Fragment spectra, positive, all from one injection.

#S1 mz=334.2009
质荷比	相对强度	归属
84.0812	11	C5H10N+
107.0860	11	C8H11+
111.0443	12	C6H7O2+
120.0812	32	C8H10N+
140.1435	19	C9H18N+ (loss of C10H10O4)
166.0863	11	C9H12NO2+ (loss of C10H16O2)
236.1755	15
281.1386	11
293.1516	28
316.1224	11
316.1580	25
316.1913	36	C19H26NO3+ (loss of H2O)
317.1488	22
334.2015	1000	C19H28NO4+ precursor
Assignment: Ion formula C19H28NO4+; adduct and structure open. RT = 3.8 min.
Ranked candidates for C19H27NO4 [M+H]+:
Drotebanol, COc1ccc2c(c1OC)C13CCN(C)C(C2)C1(O)CCC(O)C3: 0.07
CC12CCC(=O)NC1CC(=O)C1C2CCC2(C)C(C(=O)O)CCC12: 0.05
none of these: 0.88

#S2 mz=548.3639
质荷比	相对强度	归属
86.0969	24
87.0446	118	C4H7O2+
89.0602	1000	C4H9O2+
99.0445	20
107.0706	24
131.0700	40	C6H11O3+
133.0860	845	C6H13O3+
175.0965	28
177.1121	241	C8H17O4+
221.1385	45	C10H21O5+
283.1744	25
459.2810	21
503.3065	130	C22H47O12+ (loss of C2H7N)
548.3647	99	C24H54NO12+ precursor
Assignment: Ion C24H54NO12+, likely [M+NH4]+ of C24H50O12; structure open. Class: Organooxygen compounds. RT = 4.2 min.
Ranked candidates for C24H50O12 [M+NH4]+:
CCOCCOCCOCCOCCOCCOCCOCCOCCOCCOCCOCCO (in silico): 0.13
none of these: 0.87

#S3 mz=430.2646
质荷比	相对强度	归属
86.0970	405
87.0446	755	C4H7O2+
89.0602	805	C4H9O2+
103.0393	1000	C4H7O3+
131.0703	147	C6H11O3+
133.0859	604	C6H13O3+
349.1283	186
359.1494	148
377.1217	146
377.1603	218
385.2062	406
395.1315	211
395.1708	174
413.1417	165
Assignment: Ion formula C18H40NO10+; adduct and structure open. RT = 3.6 min

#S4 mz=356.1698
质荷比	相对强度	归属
89.0602	202	C4H9O2+
103.0395	221	C4H7O3+
205.1225	185	C13H17O2+ (loss of C4H9NO5)
229.1230	174	C15H17O2+ (loss of C2H9NO5)
257.1181	314	C16H17O3+ (loss of CH9NO4)
275.1280	456	C16H19O4+ (loss of CH7NO3)
293.1389	201	C16H21O5+ (loss of CH5NO2)
303.1228	450	C17H19O5+ (loss of 2 H2O + NH3)
303.1593	265
321.0954	206
321.1336	1000	C17H21O6+ (loss of H2O + NH3)
321.1703	273
339.1055	191
339.1449	989	C17H23O7+ (loss of NH3)
Assignment: Ion formula C17H26NO7+; adduct and structure open. RT = 3.9 min

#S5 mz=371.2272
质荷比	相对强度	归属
86.0971	16
87.0447	49	C4H7O2+
89.0602	1000	C4H9O2+
95.0495	19
133.0860	551	C6H13O3+
177.1125	92	C8H17O4+ (loss of C8H18O5)
290.1465	16
318.1407	25
330.1323	19
335.1494	16
336.1122	17
336.1506	24
354.1588	21
371.2325	44	C16H35O9+ precursor
Assignment: [M+H]+ of C16H34O9: Octaethylene glycol, OCCOCCOCCOCCOCCOCCOCCOCCO. Class: Organooxygen compounds. RT = 3.7 min.
Ranked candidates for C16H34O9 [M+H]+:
Octaethylene glycol, OCCOCCOCCOCCOCCOCCOCCOCCO: 0.90
none of these: 0.10

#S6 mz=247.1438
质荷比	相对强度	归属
86.0968	28	C5H12N+ (loss of C9H7NO2)
113.0235	74
124.0872	58
130.0654	41	C9H8N+ (loss of C5H11NO2)
171.0649	53
176.0712	19	C10H10NO2+ (loss of C4H9N)
186.1154	20
187.1120	18	C13H15O+ (loss of CH4N2O)
201.1399	85	C13H17N2+ (loss of CH2O2)
202.0867	18	C12H12NO2+ (loss of C2H7N)
203.1552	19	C13H19N2+ (loss of CO2)
229.0972	17
229.1342	323	C14H17N2O+ (loss of H2O)
247.1448	1000	C14H19N2O2+ precursor
Assignment: Ion formula C14H19N2O2+; adduct and structure open. RT = 3.6 min

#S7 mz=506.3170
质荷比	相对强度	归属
86.0971	30
87.0445	103	C4H7O2+
89.0602	1000	C4H9O2+
99.0447	48
101.0602	146
133.0860	862	C6H13O3+
145.0860	182
151.0967	26
177.1122	137	C8H17O4+
189.1122	49
195.1216	52
239.1482	51
251.1494	33
489.2894	178
Assignment: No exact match. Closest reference: undecaethylene glycol, OCCOCCOCCOCCOCCOCCOCCOCCOCCOCCOCCO ([M+NH4]+ 520.3328), shifted by -14.0157 (-CH2). So [M+NH4]+ of C21H44O12. Treat the relationship as a lead only. RT = 3.8 min

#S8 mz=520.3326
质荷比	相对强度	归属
87.0446	96	C4H7O2+
89.0602	1000	C4H9O2+
117.0911	13
131.0703	34	C6H11O3+
133.0859	674	C6H13O3+
175.0963	19	C8H15O4+
177.1120	156	C8H17O4+
221.1381	30	C10H21O5+
283.1751	18
459.2799	12
503.3058	85	C22H47O12+ (loss of NH3)
Assignment: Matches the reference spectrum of undecaethylene glycol. Formula C22H46O12, ion [M+NH4]+, structure OCCOCCOCCOCCOCCOCCOCCOCCOCCOCCOCCO. RT = 4.2 min

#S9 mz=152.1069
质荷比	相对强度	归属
83.0860	13
93.0703	42	C7H9+ (loss of C2H5NO)
107.0858	63	C8H11+ (loss of CH3NO)
109.0652	22	C7H9O+ (loss of C2H5N)
109.0890	22
110.0603	29	C6H8NO+ (loss of C3H6)
110.0967	24	C7H12N+ (loss of C2H2O)
111.0807	317	C7H11O+ (loss of C2H3N)
124.1122	181	C8H14N+ (loss of CO)
134.0964	18	C9H12N+ (loss of H2O)
135.0441	43
135.0802	23	C9H11O+ (loss of NH3)
137.0835	344	C8H11NO+•
152.1069	1000	C9H14NO+ precursor
Assignment: Ion formula C9H14NO+; adduct and structure open. RT = 3.6 min

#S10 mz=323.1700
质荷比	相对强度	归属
83.0497	64	C5H7O+
85.0652	21
89.0602	25
101.0602	44	C5H9O2+
111.0444	292	C6H7O2+
129.0547	82	C6H9O3+ (loss of C8H18O5)
155.0702	489	C8H11O3+ (loss of C6H16O5)
173.0809	586	C8H13O4+ (loss of C6H14O4)
199.0964	89
217.1070	1000	C10H17O5+ (loss of C4H10O3)
261.1329	58	C12H21O6+ (loss of C2H6O2)
287.1306	17
305.1438	61
306.1307	24
Assignment: Ion formula C14H27O8+; adduct and structure open. Class: Fatty Acyls. RT = 4.1 min

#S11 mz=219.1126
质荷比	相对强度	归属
130.0655	27
131.0852	16
132.0440	26	C8H6NO+ (loss of C4H9NO)
132.0808	50	C9H10N+ (loss of C3H5NO2)
145.1008	22
159.0916	740	C10H11N2+ (loss of C2H4O2)
159.1172	18
160.0756	1000	C10H10NO+ (loss of C2H5NO)
174.0914	20
177.1022	394	C10H13N2O+ (loss of C2H2O)
201.1027	175	C12H13N2O+ (loss of H2O)
201.1402	33
202.0859	20	C12H12NO2+ (loss of NH3)
219.1137	374	C12H15N2O2+ precursor
Assignment: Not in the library, but it fragments like C5:0 Serotonin (CCCCC(=O)NCCc1c[nH]c2ccc(O)cc12) offset by -42.0470 = -C3H6. Formula C12H14N2O2, [M+H]+. The formula is firmer than the structure. RT = 3.8 min

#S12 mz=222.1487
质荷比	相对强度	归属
79.0548	38	C6H7+ (loss of C7H13NO2)
80.0500	30	C5H6N+ (loss of C8H14O2)
99.0444	61	C5H7O2+ (loss of C8H13N)
106.0655	60	C7H8N+ (loss of C6H12O2)
107.0860	28	C8H11+ (loss of C5H9NO2)
108.0811	156	C7H10N+ (loss of C6H10O2)
122.0966	76	C8H12N+ (loss of C5H8O2)
150.0914	294	C9H12NO+ (loss of C4H8O)
176.1430	29	C12H18N+ (loss of CH2O2)
179.1066	66	C11H15O2+ (loss of C2H5N)
194.1540	59	C12H20NO+ (loss of CO)
204.1383	119	C13H18NO+ (loss of H2O)
205.1222	30	C13H17O2+ (loss of NH3)
222.1488	1000	C13H20NO2+ precursor
Assignment: Ion formula C13H20NO2+; adduct and structure open. RT = 3.6 min

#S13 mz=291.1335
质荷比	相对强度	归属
124.0758	239	C7H10NO+ (loss of C8H9NO3)
133.1011	49	C10H13+ (loss of C5H6N2O4)
147.0915	41	C9H11N2+ (loss of C6H8O4)
157.1014	44	C12H13+ (loss of C3H6N2O4)
202.1228	63	C13H16NO+ (loss of C2H3NO3)
228.1021	59	C14H14NO2+ (loss of CH5NO2)
243.0434	51
245.1297	282	C14H17N2O2+ (loss of CH2O2)
246.1120	134
259.1073	51
273.1223	203
273.1581	101
274.1071	97	C15H16NO4+ (loss of NH3)
291.1329	1000	C15H19N2O4+ precursor
Assignment: Ion formula C15H19N2O4+; adduct and structure open. RT = 3.8 min

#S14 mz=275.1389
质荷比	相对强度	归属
86.0970	23	C5H12N+ (loss of C10H7NO3)
105.0703	25	C8H9+ (loss of C7H10N2O3)
110.0605	30	C6H8NO+ (loss of C9H11NO2)
146.0602	30	C9H8NO+ (loss of C6H11NO2)
148.0758	23	C9H10NO+ (loss of C6H9NO2)
159.1172	24	C12H15+ (loss of C3H4N2O3)
161.1324	86	C12H17+ (loss of C3H2N2O3)
214.1227	107	C14H16NO+ (loss of CH3NO2)
215.1056	52
230.1169	35
247.1459	38
257.1287	288	C15H17N2O2+ (loss of H2O)
258.1123	234	C15H16NO3+ (loss of NH3)
275.1393	1000	C15H19N2O3+ precursor
Assignment: Ion formula C15H19N2O3+; adduct and structure open. RT = 3.8 min

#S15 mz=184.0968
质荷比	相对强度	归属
95.0861	25
96.0812	30
110.0603	88	C6H8NO+ (loss of C3H6O2)
110.0966	21
121.0647	19
122.0967	37
124.0758	1000	C7H10NO+ (loss of C2H4O2)
138.0913	258	C8H12NO+ (loss of CH2O2)
142.0501	20
152.0703	21
156.1023	20
166.0861	257	C9H12NO2+ (loss of H2O)
166.1224	34
184.0970	549	C9H14NO3+ precursor
Assignment: Ion formula C9H14NO3+; adduct and structure open. RT = 3.9 min

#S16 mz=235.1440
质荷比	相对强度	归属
119.0856	26
133.1010	29
146.0837	29
147.1167	37
161.0962	32
175.1112	31
175.1247	31
188.0945	40
189.1270	31
190.1227	36
203.1178	1000	C12H15N2O+ (loss of CH4O)
217.0970	26
217.1364	61
235.1446	654	C13H19N2O2+ precursor
Assignment: Ion formula C13H19N2O2+; adduct and structure open. RT = 3.8 min

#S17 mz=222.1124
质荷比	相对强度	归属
134.0599	18	C8H8NO+ (loss of C4H8O2)
136.0758	22	C8H10NO+ (loss of C4H6O2)
148.0755	29	C9H10NO+ (loss of C3H6O2)
148.1120	25	C10H14N+ (loss of C2H2O3)
150.0911	18	C9H12NO+ (loss of C3H4O2)
176.1063	48
177.0899	50
178.1225	20	C11H16NO+ (loss of CO2)
190.1222	18
194.1175	295	C11H16NO2+ (loss of CO)
204.1014	80	C12H14NO2+ (loss of H2O)
204.1382	82
205.0851	53
222.1123	1000	C12H16NO3+ precursor
Assignment: Ion formula C12H16NO3+; adduct and structure open. RT = 4.1 min

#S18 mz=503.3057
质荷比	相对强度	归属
86.0971	29
87.0445	113	C4H7O2+
89.0602	1000	C4H9O2+
95.0496	12
117.0918	16	C6H13O2+
131.0706	24	C6H11O3+
133.0860	619	C6H13O3+
163.0748	13
175.0972	23	C8H15O4+
177.1120	94	C8H17O4+
221.1380	16	C10H21O5+
223.0942	15
485.2238	13
503.3103	16	C22H47O12+ precursor
Assignment: [M+H]+, C22H46O12, OCCOCCOCCOCCOCCOCCOCCOCCOCCOCCOCCO, undecaethylene glycol [level 2]. RT = 4.2 min

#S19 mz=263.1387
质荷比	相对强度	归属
110.0604	41	C6H8NO+ (loss of C8H11NO2)
119.0858	31	C9H11+ (loss of C5H8N2O3)
124.0758	44	C7H10NO+ (loss of C7H9NO2)
126.0552	39	C6H8NO2+ (loss of C8H11NO)
152.0705	116	C8H10NO2+ (loss of C6H9NO)
175.1116	33	C12H15O+ (loss of C2H4N2O2)
176.1068	37	C11H14NO+ (loss of C3H5NO2)
203.1069	31	C13H15O2+ (loss of CH4N2O)
217.1228	36
218.1170	51
222.1119	46
245.1277	96
246.1113	53
263.1389	1000	C14H19N2O3+ precursor
Assignment: Ion formula C14H19N2O3+; adduct and structure open. RT = 4.1 min

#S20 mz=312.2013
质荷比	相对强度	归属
86.0607	17
87.0446	1000	C4H7O2+
89.0603	45	C4H9O2+
131.0703	59	C6H11O3+ (loss of C7H19NO4)
157.0861	26
175.0964	251
259.1330	15
263.1489	61	C12H23O6+ (loss of CH7NO)
277.1079	21
277.1427	22
280.1755	40	C12H26NO6+ (loss of CH4O)
295.1188	29
295.1557	21
312.2009	135	C13H30NO7+ precursor
Assignment: Ion C13H30NO7+, likely [M+NH4]+ of C13H26O7; structure open. Class: Organooxygen compounds. RT = 4.0 min.
Ranked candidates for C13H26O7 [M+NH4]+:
COCCOCCOCCOCCOCCOC(C)=O: 0.18
2-methoxy-1,4,7,10,13,16-hexaoxacyclooctadecane, COC1COCCOCCOCCOCCOCCO1: 0.07
COCCOCCOCCOCCOCCOCC=O: 0.03
none of these: 0.72

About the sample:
Source given for the study: environmental samples
MS platform: Q Exactive
Preparation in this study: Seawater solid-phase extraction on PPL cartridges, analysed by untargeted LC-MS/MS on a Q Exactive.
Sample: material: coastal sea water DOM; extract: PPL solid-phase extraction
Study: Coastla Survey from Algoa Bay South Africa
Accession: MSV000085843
